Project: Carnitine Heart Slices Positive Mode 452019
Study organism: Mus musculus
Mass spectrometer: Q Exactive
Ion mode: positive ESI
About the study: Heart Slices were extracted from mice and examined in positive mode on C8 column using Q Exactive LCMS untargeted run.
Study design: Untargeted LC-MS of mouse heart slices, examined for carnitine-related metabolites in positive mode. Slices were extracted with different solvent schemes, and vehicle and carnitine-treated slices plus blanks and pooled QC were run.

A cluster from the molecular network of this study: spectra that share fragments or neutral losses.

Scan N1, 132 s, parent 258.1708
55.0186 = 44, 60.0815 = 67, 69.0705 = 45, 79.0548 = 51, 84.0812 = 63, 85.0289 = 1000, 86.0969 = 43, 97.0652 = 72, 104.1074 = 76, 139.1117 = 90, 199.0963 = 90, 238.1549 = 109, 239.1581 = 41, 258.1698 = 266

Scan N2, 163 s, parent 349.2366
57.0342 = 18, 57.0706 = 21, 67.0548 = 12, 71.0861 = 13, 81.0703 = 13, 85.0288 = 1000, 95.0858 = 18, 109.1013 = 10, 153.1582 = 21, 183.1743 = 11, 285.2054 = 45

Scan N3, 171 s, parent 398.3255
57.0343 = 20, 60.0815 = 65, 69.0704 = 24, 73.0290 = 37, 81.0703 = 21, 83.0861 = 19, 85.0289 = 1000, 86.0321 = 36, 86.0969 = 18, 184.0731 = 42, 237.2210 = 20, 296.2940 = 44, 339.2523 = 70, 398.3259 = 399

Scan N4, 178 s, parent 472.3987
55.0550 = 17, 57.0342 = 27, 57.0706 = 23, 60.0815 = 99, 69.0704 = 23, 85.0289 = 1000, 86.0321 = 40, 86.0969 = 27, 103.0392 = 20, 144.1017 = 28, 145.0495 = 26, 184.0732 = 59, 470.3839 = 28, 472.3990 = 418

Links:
N4 vs N3: delta m/z 74.0731, +C4H10O
N3 vs N2: delta m/z 49.0890, +C2H11N
N3 vs N1: delta m/z 140.1548, +C10H20

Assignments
N3: [M+H]+ of CAR 16:1, C23H43NO4 (rule-based lipid annotation).
N4: [M+H]+ of CAR 20:0;O, C27H53NO5 (rule-based lipid annotation).
N2: The ion is C21H33O4+.
N1: Fragment formulas: 199.0963 C10H15O4+, 139.1117 C9H15O+, 104.1074 C5H14NO+, 97.0652 C6H9O+, 85.0289 C4H5O2+, 60.0815 C3H10N+. CAR 6:1, C13H23NO4, [M+H]+; acylcarnitine by its class-specific fragments. The chain is known only by its carbons and double bonds.
